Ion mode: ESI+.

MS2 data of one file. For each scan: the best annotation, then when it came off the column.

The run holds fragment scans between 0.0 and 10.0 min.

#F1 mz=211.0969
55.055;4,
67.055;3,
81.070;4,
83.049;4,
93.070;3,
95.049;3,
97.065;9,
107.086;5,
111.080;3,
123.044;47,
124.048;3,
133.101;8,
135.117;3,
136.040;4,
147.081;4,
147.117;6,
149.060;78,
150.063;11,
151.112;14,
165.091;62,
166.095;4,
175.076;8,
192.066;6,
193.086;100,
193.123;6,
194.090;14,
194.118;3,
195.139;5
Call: C11H15O4+; most likely C11H14O4 as [M+H]+. No structure assigned. Confidence 0.96. Observed at 2.7 min.
Annotated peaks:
- m/z 55.055 C4H7+
- m/z 97.065 C6H9O+
- m/z 107.086 C8H11+
- m/z 123.044 C7H7O2+
- m/z 133.101 C10H13+
- m/z 147.081 C10H11O+
- m/z 149.060 C9H9O2+
- m/z 165.091 C10H13O2+
- m/z 175.076 C11H11O2+
- m/z 193.086 C11H13O3+
Candidates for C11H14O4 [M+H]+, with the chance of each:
- O=C(O)CCCCc1cc(O)cc(O)c1 0.42
- 5-34DiHydroxyPhenylValeric acid, O=C(O)CCCCc1ccc(O)c(O)c1 0.08
- other 0.50

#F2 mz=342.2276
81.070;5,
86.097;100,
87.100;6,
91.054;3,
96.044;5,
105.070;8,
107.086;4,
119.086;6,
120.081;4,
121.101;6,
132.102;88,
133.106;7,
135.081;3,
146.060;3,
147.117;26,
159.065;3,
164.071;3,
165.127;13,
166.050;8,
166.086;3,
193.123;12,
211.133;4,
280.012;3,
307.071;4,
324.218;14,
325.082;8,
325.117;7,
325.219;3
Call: C18H32NO5+; most likely C18H31NO5 as [M+H]+. No structure assigned. Class: Carboxylic acids and derivatives. Confidence 0.94. Observed at 3.1 min.
Annotated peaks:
- m/z 81.070 C6H9+
- m/z 86.097 C5H12N+
- m/z 96.044 C5H6NO+
- m/z 105.070 C8H9+
- m/z 119.086 C9H11+
- m/z 121.101 C9H13+
- m/z 132.102 C6H14NO2+
- m/z 147.117 C11H15+
- m/z 165.127 C11H17O+
- m/z 166.050 C8H8NO3+
- m/z 193.123 C12H17O2+
- m/z 211.133 C12H19O3+
- m/z 324.218 C18H30NO4+

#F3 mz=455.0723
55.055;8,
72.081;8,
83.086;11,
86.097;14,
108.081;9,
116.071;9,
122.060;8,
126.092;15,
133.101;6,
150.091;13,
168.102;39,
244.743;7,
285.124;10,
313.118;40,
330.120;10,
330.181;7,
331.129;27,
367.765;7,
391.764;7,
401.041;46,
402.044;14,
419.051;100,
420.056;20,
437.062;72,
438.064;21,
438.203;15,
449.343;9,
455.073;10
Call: Ion C15H16FN8O4S2+; neutral C15H15FN8O4S2, RDBE 12; structure open. Observed at 3.3 min.
Annotated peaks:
- m/z 55.055 C4H7+
- m/z 72.081 C4H10N+
- m/z 83.086 C6H11+
- m/z 86.097 C5H12N+
- m/z 116.071 C5H10NO2+
- m/z 122.060 C7H8NO+
- m/z 126.092 C7H12NO+
- m/z 150.091 C9H12NO+
- m/z 401.041 C15H10FN8OS2+
- m/z 419.051 C15H12FN8O2S2+
- m/z 437.062 C15H14FN8O3S2+
- m/z 455.073 precursor

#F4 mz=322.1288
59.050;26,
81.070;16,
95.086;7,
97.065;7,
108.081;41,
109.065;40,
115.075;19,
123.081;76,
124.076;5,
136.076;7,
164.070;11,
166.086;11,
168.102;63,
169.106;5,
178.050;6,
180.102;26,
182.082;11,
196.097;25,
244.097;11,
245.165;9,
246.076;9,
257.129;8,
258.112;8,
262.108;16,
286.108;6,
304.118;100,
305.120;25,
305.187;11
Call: C16H20NO6+; most likely C16H19NO6 as [M+H]+. No structure assigned. Confidence 0.94. Observed at 3.1 min.
Annotated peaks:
- m/z 59.050 C3H7O+
- m/z 81.070 C6H9+
- m/z 95.086 C7H11+
- m/z 97.065 C6H9O+
- m/z 108.081 C7H10N+
- m/z 109.065 C7H9O+
- m/z 115.075 C6H11O2+
- m/z 123.081 C8H11O+
- m/z 124.076 C7H10NO+
- m/z 136.076 C8H10NO+
- m/z 164.070 C9H10NO2+
- m/z 166.086 C9H12NO2+
- m/z 168.102 C9H14NO2+
- m/z 178.050 C9H8NO3+
- m/z 180.102 C10H14NO2+
- m/z 182.082 C9H12NO3+
- m/z 196.097 C10H14NO3+
- m/z 244.097 C14H14NO3+
- m/z 246.076 C13H12NO4+
- m/z 258.112 C15H16NO3+
- m/z 262.108 C14H16NO4+
- m/z 286.108 C16H16NO4+
- m/z 304.118 C16H18NO5+

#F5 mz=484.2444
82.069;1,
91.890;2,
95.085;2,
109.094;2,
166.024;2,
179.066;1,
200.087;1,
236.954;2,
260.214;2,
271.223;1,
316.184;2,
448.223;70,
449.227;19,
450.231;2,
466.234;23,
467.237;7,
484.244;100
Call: The ion is C26H34N3O6+. Confidence 0.92. Observed at 3.5 min.
Annotated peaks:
- m/z 448.223 C26H30N3O4+
- m/z 466.234 C26H32N3O5+
- m/z 484.244 precursor

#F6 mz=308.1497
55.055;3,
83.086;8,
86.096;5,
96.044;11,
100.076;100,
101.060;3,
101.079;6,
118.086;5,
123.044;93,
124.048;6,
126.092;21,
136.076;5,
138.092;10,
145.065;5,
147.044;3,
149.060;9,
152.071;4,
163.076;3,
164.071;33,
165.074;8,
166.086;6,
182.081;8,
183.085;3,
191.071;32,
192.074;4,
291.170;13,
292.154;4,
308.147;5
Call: The ion is C16H22NO5+. Confidence 0.93. Observed at 2.9 min.
Annotated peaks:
- m/z 83.086 C6H11+
- m/z 86.096 C5H12N+
- m/z 96.044 C5H6NO+
- m/z 100.076 C5H10NO+
- m/z 118.086 C5H12NO2+
- m/z 123.044 C7H7O2+
- m/z 126.092 C7H12NO+
- m/z 136.076 C8H10NO+
- m/z 138.092 C8H12NO+
- m/z 145.065 C10H9O+
- m/z 149.060 C9H9O2+
- m/z 164.071 C9H10NO2+
- m/z 166.086 C9H12NO2+
- m/z 182.081 C9H12NO3+
- m/z 191.071 C11H11O3+
- m/z 308.147 precursor

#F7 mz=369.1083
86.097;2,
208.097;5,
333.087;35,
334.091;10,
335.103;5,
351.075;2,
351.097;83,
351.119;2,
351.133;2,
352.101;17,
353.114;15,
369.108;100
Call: C19H17N2O6+; most likely C19H16N2O6 as [M+H]+. No structure assigned. Confidence 0.82. Observed at 2.8 min.
Annotated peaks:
- m/z 333.087 C19H13N2O4+
- m/z 351.097 C19H15N2O5+
- m/z 369.108 precursor

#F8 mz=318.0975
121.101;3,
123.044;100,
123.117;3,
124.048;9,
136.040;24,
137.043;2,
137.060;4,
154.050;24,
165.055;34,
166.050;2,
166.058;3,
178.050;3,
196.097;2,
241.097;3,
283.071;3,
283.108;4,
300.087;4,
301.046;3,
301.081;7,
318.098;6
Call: C16H16NO6+; most likely C16H15NO6 as [M+H]+. No structure assigned. Class: Benzene and substituted derivatives. Confidence 0.99. Observed at 2.9 min.
Annotated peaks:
- m/z 123.044 C7H7O2+
- m/z 136.040 C7H6NO2+
- m/z 137.060 C8H9O2+
- m/z 154.050 C7H8NO3+
- m/z 165.055 C9H9O3+
- m/z 318.098 precursor
Candidates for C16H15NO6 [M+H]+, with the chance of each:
- O=C(CCc1ccc(O)c(O)c1)Nc1ccc(O)cc1C(=O)O 0.15
- other 0.85

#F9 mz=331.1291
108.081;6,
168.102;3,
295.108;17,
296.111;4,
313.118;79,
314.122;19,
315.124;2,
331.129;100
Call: C17H19N2O5+; most likely C17H18N2O5 as [M+H]+. No structure assigned. Confidence 0.97. Observed at 2.8 min.
Annotated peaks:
- m/z 108.081 C7H10N+
- m/z 295.108 C17H15N2O3+
- m/z 313.118 C17H17N2O4+
- m/z 331.129 precursor

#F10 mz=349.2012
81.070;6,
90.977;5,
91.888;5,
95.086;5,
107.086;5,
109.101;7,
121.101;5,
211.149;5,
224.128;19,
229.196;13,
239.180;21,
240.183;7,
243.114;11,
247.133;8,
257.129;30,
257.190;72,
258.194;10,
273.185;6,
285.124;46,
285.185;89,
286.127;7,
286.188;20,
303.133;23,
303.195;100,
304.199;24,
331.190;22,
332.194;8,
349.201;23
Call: C20H29O5+; most likely C20H28O5 as [M+H]+. No structure assigned. Confidence 0.94. Observed at 3.5 min.
Annotated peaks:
- m/z 81.070 C6H9+
- m/z 95.086 C7H11+
- m/z 107.086 C8H11+
- m/z 109.101 C8H13+
- m/z 121.101 C9H13+
- m/z 211.149 C16H19+
- m/z 229.196 C17H25+
- m/z 239.180 C18H23+
- m/z 247.133 C15H19O3+
- m/z 257.190 C18H25O+
- m/z 273.185 C18H25O2+
- m/z 285.185 C19H25O2+
- m/z 303.195 C19H27O3+
- m/z 331.190 C20H27O4+
- m/z 349.201 precursor
Candidates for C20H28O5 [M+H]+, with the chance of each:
- Gibberellin A53, C=C1CC23CC1(O)CCC2C1(C)CCCC(C)(C(=O)O)C1C3C(=O)O 0.09
- C=C1CC23CC1CCC2C1(CO)CCCC(C)(C(=O)O)C1C3C(=O)O 0.07
- C=C1CC2(C=O)CC1CCC2C1(C)CCCC(C)(C(=O)O)C1C(=O)O 0.03
- other 0.81

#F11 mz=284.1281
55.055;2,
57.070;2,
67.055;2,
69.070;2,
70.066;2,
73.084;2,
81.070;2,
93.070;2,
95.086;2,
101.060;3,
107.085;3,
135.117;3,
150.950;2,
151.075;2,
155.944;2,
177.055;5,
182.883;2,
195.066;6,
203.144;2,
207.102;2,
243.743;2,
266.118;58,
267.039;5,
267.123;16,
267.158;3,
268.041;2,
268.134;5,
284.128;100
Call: Best ion formula, uncertain: C17H18NO3+. Confidence 0.83. Observed at 2.8 min.
Annotated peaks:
- m/z 67.055 C5H7+
- m/z 81.070 C6H9+
- m/z 95.086 C7H11+
- m/z 101.060 C5H9O2+
- m/z 107.085 C8H11+
- m/z 177.055 C10H9O3+
- m/z 266.118 C17H16NO2+
- m/z 284.128 precursor
Candidates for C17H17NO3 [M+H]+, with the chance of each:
- Coumarin 334, CC(=O)c1cc2cc3c4c(c2oc1=O)CCCN4CCC3 0.14
- other 0.86

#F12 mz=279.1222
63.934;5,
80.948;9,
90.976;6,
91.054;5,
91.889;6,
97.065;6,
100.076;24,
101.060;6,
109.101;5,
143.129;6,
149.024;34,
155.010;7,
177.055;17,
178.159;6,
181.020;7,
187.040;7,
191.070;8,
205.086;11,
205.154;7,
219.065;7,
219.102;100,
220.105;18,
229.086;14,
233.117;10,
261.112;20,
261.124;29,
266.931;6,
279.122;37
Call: The ion is C15H19O5+. Confidence 0.97. Observed at 3.1 min.
Annotated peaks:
- m/z 91.054 C7H7+
- m/z 97.065 C6H9O+
- m/z 101.060 C5H9O2+
- m/z 109.101 C8H13+
- m/z 149.024 C8H5O3+
- m/z 177.055 C10H9O3+
- m/z 191.070 C11H11O3+
- m/z 205.086 C12H13O3+
- m/z 219.065 C12H11O4+
- m/z 219.102 C13H15O3+
- m/z 229.086 C14H13O3+
- m/z 233.117 C14H17O3+
- m/z 261.112 C15H17O4+
- m/z 279.122 precursor

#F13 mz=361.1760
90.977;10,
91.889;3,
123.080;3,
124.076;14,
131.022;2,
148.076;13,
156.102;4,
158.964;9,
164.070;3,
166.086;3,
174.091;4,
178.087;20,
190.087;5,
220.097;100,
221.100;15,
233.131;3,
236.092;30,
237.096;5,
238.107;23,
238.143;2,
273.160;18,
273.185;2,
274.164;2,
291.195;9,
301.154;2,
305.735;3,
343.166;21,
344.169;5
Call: C19H25N2O5+; most likely C19H24N2O5 as [M+H]+. No structure assigned. Confidence 0.74. Observed at 3.5 min.
Annotated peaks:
- m/z 124.076 C7H10NO+
- m/z 148.076 C9H10NO+
- m/z 156.102 C8H14NO2+
- m/z 174.091 C11H12NO+
- m/z 178.087 C10H12NO2+
- m/z 190.087 C11H12NO2+
- m/z 220.097 C12H14NO3+
- m/z 236.092 C12H14NO4+
- m/z 238.107 C12H16NO4+
- m/z 273.160 C16H21N2O2+
- m/z 343.166 C19H23N2O4+

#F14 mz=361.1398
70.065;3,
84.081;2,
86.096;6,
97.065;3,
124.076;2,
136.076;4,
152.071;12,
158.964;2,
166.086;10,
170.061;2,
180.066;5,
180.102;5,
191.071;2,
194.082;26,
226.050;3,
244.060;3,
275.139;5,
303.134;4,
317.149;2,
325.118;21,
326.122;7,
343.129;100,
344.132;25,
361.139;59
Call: C18H21N2O6+; most likely C18H20N2O6 as [M+H]+. No structure assigned. Confidence 0.79. Observed at 2.7 min.
Annotated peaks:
- m/z 86.096 C5H12N+
- m/z 152.071 C8H10NO2+
- m/z 166.086 C9H12NO2+
- m/z 180.066 C9H10NO3+
- m/z 180.102 C10H14NO2+
- m/z 194.082 C10H12NO3+
- m/z 275.139 C15H19N2O3+
- m/z 303.134 C16H19N2O4+
- m/z 325.118 C18H17N2O4+
- m/z 343.129 C18H19N2O5+
- m/z 361.139 precursor

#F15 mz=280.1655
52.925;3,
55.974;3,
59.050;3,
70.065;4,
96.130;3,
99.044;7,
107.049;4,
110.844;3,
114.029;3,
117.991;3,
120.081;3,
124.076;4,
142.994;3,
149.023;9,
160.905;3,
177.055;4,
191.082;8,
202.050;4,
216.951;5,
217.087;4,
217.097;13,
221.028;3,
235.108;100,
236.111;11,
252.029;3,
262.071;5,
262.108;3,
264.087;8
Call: The ion is C14H22N3O3+. Confidence 0.96. Observed at 2.8 min.
Annotated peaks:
- m/z 70.065 C4H8N+
- m/z 99.044 C5H7O2+
- m/z 149.023 C8H5O3+
- m/z 177.055 C10H9O3+
- m/z 191.082 C10H11N2O2+
- m/z 217.097 C12H13N2O2+
- m/z 235.108 C12H15N2O3+

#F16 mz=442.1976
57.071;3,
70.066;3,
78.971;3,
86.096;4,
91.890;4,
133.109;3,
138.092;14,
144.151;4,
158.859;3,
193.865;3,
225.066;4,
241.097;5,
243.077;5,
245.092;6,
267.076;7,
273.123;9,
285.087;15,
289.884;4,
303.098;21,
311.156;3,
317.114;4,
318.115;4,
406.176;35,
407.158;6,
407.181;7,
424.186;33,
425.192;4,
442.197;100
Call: C23H28N3O6+; most likely C23H27N3O6 as [M+H]+. No structure assigned. Confidence 0.82. Observed at 3.1 min.
Annotated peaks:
- m/z 57.071 C4H9+
- m/z 70.066 C4H8N+
- m/z 86.096 C5H12N+
- m/z 138.092 C8H12NO+
- m/z 225.066 C13H9N2O2+
- m/z 241.097 C14H13N2O2+
- m/z 243.077 C13H11N2O3+
- m/z 245.092 C13H13N2O3+
- m/z 267.076 C15H11N2O3+
- m/z 273.123 C15H17N2O3+
- m/z 285.087 C15H13N2O4+
- m/z 303.098 C15H15N2O5+
- m/z 317.114 C16H17N2O5+
- m/z 406.176 C23H24N3O4+
- m/z 424.186 C23H26N3O5+
- m/z 442.197 precursor

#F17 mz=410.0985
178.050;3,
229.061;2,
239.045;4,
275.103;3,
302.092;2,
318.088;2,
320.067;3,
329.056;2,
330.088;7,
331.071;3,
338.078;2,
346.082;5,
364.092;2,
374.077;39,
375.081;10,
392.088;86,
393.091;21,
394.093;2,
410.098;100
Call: C20H16N3O7+; most likely C20H15N3O7 as [M+H]+. No structure assigned. Confidence 0.95. Observed at 2.9 min.
Annotated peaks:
- m/z 239.045 C13H7N2O3+
- m/z 330.088 C19H12N3O3+
- m/z 346.082 C19H12N3O4+
- m/z 374.077 C20H12N3O5+
- m/z 392.088 C20H14N3O6+
- m/z 410.098 precursor

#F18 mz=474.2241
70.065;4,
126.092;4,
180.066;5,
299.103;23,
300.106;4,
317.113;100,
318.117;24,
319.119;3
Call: The ion is C24H32N3O7+. Confidence 0.96. Observed at 3.0 min.
Annotated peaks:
- m/z 126.092 C7H12NO+
- m/z 180.066 C9H10NO3+
- m/z 299.103 C16H15N2O4+
- m/z 317.113 C16H17N2O5+

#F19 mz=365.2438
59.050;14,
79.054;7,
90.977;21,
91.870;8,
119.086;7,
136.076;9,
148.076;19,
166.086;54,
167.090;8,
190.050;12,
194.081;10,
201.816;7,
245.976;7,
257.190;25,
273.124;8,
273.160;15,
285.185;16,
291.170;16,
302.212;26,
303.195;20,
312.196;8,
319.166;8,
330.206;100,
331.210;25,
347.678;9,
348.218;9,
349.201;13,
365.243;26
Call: C20H33N2O4+; most likely C20H29NO4 as [M+NH4]+. No structure assigned. Confidence 0.84. Observed at 3.5 min.
Annotated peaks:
- m/z 59.050 C3H7O+
- m/z 79.054 C6H7+
- m/z 119.086 C9H11+
- m/z 136.076 C8H10NO+
- m/z 148.076 C9H10NO+
- m/z 166.086 C9H12NO2+
- m/z 190.050 C10H8NO3+
- m/z 194.081 C10H12NO3+
- m/z 257.190 C18H25O+
- m/z 285.185 C19H25O2+
- m/z 291.170 C16H23N2O3+
- m/z 302.212 C19H28NO2+
- m/z 303.195 C19H27O3+
- m/z 312.196 C20H26NO2+
- m/z 330.206 C20H28NO3+
- m/z 348.218 C20H30NO4+
- m/z 365.243 precursor

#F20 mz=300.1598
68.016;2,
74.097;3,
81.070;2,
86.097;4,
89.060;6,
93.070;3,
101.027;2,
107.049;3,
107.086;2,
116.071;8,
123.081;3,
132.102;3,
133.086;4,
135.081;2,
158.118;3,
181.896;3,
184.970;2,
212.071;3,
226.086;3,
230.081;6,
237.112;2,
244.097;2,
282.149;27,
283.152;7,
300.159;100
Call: C18H22NO3+; most likely C18H21NO3 as [M+H]+. No structure assigned. Confidence 0.93. Observed at 3.0 min.
Annotated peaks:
- m/z 74.097 C4H12N+
- m/z 81.070 C6H9+
- m/z 86.097 C5H12N+
- m/z 93.070 C7H9+
- m/z 107.049 C7H7O+
- m/z 107.086 C8H11+
- m/z 116.071 C5H10NO2+
- m/z 123.081 C8H11O+
- m/z 132.102 C6H14NO2+
- m/z 135.081 C9H11O+
- m/z 158.118 C8H16NO2+
- m/z 212.071 C13H10NO2+
- m/z 226.086 C14H12NO2+
- m/z 230.081 C13H12NO3+
- m/z 244.097 C14H14NO3+
- m/z 282.149 C18H20NO2+
- m/z 300.159 precursor
Candidates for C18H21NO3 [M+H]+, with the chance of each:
- C=CC(C)(C)C1(O)C(=O)Nc2c1ccc1c2C=CC(C)(C)O1 0.19
- CC12CCC(C(=CNc3ccccc3C(=O)O)C1=O)C2(C)C 0.08
- other 0.73

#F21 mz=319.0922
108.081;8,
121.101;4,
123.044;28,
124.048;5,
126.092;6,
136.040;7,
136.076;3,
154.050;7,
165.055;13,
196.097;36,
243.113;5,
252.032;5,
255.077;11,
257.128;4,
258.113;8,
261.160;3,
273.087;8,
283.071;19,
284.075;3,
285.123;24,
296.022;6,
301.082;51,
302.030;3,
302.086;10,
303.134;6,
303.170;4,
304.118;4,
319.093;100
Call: C15H15N2O6+; most likely C15H14N2O6 as [M+H]+. No structure assigned. Confidence 0.74. Observed at 3.0 min.
Annotated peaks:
- m/z 108.081 C7H10N+
- m/z 123.044 C7H7O2+
- m/z 136.040 C7H6NO2+
- m/z 136.076 C8H10NO+
- m/z 154.050 C7H8NO3+
- m/z 165.055 C9H9O3+
- m/z 255.077 C14H11N2O3+
- m/z 273.087 C14H13N2O4+
- m/z 283.071 C15H11N2O4+
- m/z 301.082 C15H13N2O5+
- m/z 319.093 precursor
